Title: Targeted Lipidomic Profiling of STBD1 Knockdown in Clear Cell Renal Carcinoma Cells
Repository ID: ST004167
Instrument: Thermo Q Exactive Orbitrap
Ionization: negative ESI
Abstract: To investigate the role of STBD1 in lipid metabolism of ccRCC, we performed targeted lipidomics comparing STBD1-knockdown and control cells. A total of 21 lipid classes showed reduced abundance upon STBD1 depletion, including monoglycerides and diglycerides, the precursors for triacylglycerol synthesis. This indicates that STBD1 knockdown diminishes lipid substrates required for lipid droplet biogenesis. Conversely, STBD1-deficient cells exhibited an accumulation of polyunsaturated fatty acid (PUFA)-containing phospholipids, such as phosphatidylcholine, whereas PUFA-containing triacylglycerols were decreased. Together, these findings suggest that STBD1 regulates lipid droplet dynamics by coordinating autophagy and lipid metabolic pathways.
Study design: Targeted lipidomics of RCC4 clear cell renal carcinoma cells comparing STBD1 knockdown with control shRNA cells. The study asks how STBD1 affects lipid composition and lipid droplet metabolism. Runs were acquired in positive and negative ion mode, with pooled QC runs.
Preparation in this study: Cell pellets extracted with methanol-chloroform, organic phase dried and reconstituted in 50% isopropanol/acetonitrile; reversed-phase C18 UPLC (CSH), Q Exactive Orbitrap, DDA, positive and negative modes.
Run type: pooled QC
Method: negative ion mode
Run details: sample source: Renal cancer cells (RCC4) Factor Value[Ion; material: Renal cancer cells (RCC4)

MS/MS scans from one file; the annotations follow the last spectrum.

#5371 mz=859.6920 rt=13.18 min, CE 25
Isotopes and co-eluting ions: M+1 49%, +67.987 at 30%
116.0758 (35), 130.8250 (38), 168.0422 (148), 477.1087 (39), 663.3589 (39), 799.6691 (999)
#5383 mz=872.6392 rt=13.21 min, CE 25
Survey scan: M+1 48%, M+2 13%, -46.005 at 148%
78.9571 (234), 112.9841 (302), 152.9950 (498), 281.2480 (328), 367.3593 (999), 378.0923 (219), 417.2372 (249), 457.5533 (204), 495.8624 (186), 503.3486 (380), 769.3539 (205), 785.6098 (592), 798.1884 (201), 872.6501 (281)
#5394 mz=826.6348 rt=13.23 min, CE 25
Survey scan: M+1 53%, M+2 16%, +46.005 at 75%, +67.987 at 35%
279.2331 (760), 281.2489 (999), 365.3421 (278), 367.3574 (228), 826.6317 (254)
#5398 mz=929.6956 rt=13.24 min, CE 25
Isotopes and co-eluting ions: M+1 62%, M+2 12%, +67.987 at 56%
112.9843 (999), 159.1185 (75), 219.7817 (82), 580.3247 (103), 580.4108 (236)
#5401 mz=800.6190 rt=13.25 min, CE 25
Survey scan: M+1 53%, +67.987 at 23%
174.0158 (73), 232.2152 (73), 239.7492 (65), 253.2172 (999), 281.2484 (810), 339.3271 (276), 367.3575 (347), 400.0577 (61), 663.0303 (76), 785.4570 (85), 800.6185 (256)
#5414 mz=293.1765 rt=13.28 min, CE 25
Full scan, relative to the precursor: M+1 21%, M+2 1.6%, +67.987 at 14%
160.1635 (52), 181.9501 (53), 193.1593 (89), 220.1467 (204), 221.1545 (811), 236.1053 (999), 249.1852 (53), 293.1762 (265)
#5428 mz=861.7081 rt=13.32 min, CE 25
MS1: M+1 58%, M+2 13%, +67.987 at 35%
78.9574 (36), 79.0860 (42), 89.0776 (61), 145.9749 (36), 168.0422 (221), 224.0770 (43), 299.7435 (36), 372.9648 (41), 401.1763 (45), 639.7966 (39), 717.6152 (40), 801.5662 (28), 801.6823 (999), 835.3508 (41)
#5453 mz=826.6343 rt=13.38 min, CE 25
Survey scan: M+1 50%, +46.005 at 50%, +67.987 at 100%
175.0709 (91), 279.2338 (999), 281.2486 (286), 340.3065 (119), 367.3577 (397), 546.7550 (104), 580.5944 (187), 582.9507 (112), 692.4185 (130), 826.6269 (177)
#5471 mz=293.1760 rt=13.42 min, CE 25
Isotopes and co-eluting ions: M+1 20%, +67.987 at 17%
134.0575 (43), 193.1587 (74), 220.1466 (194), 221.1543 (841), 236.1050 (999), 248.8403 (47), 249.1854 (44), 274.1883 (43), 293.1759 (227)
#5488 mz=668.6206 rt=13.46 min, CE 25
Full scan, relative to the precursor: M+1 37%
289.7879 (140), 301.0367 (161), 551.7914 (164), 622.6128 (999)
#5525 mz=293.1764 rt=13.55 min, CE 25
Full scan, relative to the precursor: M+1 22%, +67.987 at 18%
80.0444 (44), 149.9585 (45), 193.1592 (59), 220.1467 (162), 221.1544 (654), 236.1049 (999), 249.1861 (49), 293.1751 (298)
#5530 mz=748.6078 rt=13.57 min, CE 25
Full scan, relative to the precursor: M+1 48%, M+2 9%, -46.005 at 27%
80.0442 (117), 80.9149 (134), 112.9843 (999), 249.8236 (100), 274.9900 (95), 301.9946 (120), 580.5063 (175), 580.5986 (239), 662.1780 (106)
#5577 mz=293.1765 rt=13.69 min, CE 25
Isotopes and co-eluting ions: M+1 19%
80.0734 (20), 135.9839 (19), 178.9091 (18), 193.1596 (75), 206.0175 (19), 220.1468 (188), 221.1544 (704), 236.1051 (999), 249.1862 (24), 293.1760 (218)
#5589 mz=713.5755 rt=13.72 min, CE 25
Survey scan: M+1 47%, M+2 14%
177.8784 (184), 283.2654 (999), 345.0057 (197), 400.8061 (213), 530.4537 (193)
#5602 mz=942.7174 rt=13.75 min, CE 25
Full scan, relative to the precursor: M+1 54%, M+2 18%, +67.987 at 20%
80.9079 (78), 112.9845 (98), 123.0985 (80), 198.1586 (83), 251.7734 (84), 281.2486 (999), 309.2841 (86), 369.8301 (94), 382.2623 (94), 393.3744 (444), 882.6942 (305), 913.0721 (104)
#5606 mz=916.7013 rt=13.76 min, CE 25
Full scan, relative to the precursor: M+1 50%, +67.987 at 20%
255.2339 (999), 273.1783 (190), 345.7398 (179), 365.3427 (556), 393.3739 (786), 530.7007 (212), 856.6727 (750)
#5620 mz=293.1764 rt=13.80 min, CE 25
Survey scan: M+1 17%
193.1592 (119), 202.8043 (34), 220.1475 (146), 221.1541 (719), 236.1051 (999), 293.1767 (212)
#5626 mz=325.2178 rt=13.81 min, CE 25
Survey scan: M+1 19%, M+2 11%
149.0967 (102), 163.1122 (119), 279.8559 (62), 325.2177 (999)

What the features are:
5371 (859.6920): SM 42:1;O2, C47H95N2O6P, [M+HCOO]-; sphingomyelin by its class-specific fragments.
Peak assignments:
  168.0422: C4H11NO4P-
  799.6691: C46H92N2O6P- (loss of C2H4O2)
5383 (872.6392): Fragments are those of a phosphatidylserine. Mass fits PS 18:1_24:0, C48H92NO10P, as [M-H]-.
Peak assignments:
  152.9950: C3H6O5P-
  281.2480: C18H33O2-
5394 (826.6348): Ion C47H89NO8P-, likely [M-H]- of C47H90NO8P; structure open. Likely class: Glycerophospholipids.
Peak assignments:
  279.2331: C18H31O2-
  281.2489: C18H33O2-
  365.3421: C24H45O2-
  367.3574: C24H47O2-
  826.6317: precursor
5398 (929.6956): Unassigned.
5401 (800.6190): Ion C45H87NO8P-, likely [M-H]- of C45H88NO8P; structure open.
Peak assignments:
  253.2172: C16H29O2-
  281.2484: C18H33O2-
  339.3271: C22H43O2-
  367.3575: C24H47O2-
  800.6185: precursor
5414 (293.1765): Ion C17H25O4-, likely [M-H]- of C17H26O4; structure open.
Peak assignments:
  193.1593: C13H21O-
  220.1467: C14H20O2-•
  221.1545: C14H21O2- (loss of C3H4O2)
  236.1053: C13H16O4-•
  249.1852: C16H25O2- (loss of CO2)
  293.1762: precursor
Possible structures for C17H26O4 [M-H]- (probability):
  CC(C)(C)C1=CC(O)(CCC(=O)O)C=C(C(C)(C)C)C1=O: 0.36
  CCOC(=O)C1=CC(O)(C(C)(C)C)C(=O)C(C(C)(C)C)=C1: 0.04
  (3,5-ditert-butyl-4-hydroxyphenyl) 3-hydroxypropanoate, CC(C)(C)c1cc(OC(=O)CCO)cc(C(C)(C)C)c1O: 0.04
  none of these: 0.56
5428 (861.7081): SM 42:0;O2, C47H97N2O6P, [M+HCOO]-; sphingomyelin by its class-specific fragments. Only the total of carbons and double bonds is known.
Peak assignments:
  168.0422: C4H11NO4P-
  717.6152: C42H86O6P-
5453 (826.6343): Ion C47H89NO8P-, likely [M-H]- of C47H90NO8P; structure open.
Peak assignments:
  279.2338: C18H31O2-
  281.2486: C18H33O2-
  367.3577: C24H47O2-
  826.6269: precursor
5471 (293.1760): The ion is C17H25O4-.
Peak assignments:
  220.1466: C14H20O2-•
  221.1543: C14H21O2- (loss of C3H4O2)
  236.1050: C13H16O4-•
  249.1854: C16H25O2- (loss of CO2)
  293.1759: precursor
5488 (668.6206): The ion is C41H82NO5-.
Peak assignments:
  622.6128: C40H80NO3- (loss of CH2O2)
5525 (293.1764): Ion C17H25O4-, likely [M-H]- of C17H26O4; structure open.
Peak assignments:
  193.1592: C13H21O-
  220.1467: C14H20O2-•
  221.1544: C14H21O2- (loss of C3H4O2)
  236.1049: C13H16O4-•
  249.1861: C16H25O2- (loss of CO2)
  293.1751: precursor
Possible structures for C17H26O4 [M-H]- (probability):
  CC(C)(C)C1=CC(O)(CCC(=O)O)C=C(C(C)(C)C)C1=O: 0.37
  CCOC(=O)C1=CC(O)(C(C)(C)C)C(=O)C(C(C)(C)C)=C1: 0.04
  (3,5-ditert-butyl-4-hydroxyphenyl) 3-hydroxypropanoate, CC(C)(C)c1cc(OC(=O)CCO)cc(C(C)(C)C)c1O: 0.04
  none of these: 0.55
5530 (748.6078): Unassigned.
5577 (293.1765): Ion C17H25O4-, likely [M-H]- of C17H26O4; structure open.
Peak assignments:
  193.1596: C13H21O-
  220.1468: C14H20O2-•
  221.1544: C14H21O2- (loss of C3H4O2)
  236.1051: C13H16O4-•
  293.1760: precursor
Possible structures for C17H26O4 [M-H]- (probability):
  CC(C)(C)C1=CC(O)(CCC(=O)O)C=C(C(C)(C)C)C1=O: 0.37
  CCOC(=O)C1=CC(O)(C(C)(C)C)C(=O)C(C(C)(C)C)=C1: 0.04
  (3,5-ditert-butyl-4-hydroxyphenyl) 3-hydroxypropanoate, CC(C)(C)c1cc(OC(=O)CCO)cc(C(C)(C)C)c1O: 0.04
  none of these: 0.55
5589 (713.5755): Not annotated.
5602 (942.7174): PC 18:1_26:1, C52H100NO8P, [M+HCOO]-; phosphatidylcholine by its class-specific fragments.
Peak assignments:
  281.2486: C18H33O2-
  393.3744: C26H49O2-
  882.6942: C51H97NO8P- (loss of C2H4O2)
5606 (916.7013): Ion C51H99NO10P-, likely [M+HCOO]- of C50H98NO8P; structure open.
Peak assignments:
  255.2339: C16H31O2-
  365.3427: C24H45O2-
  393.3739: C26H49O2-
5620 (293.1764): Ion C17H25O4-, likely [M-H]- of C17H26O4; structure open.
Peak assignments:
  193.1592: C13H21O-
  220.1475: C14H20O2-•
  221.1541: C14H21O2- (loss of C3H4O2)
  236.1051: C13H16O4-•
  293.1767: precursor
Possible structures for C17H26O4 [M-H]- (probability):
  CC(C)(C)C1=CC(O)(CCC(=O)O)C=C(C(C)(C)C)C1=O: 0.37
  CCOC(=O)C1=CC(O)(C(C)(C)C)C(=O)C(C(C)(C)C)=C1: 0.04
  (3,5-ditert-butyl-4-hydroxyphenyl) 3-hydroxypropanoate, CC(C)(C)c1cc(OC(=O)CCO)cc(C(C)(C)C)c1O: 0.04
  none of these: 0.55
5626 (325.2178): The ion is C22H29O2-.
Peak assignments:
  149.0967: C10H13O-
  163.1122: C11H15O-
  325.2177: precursor
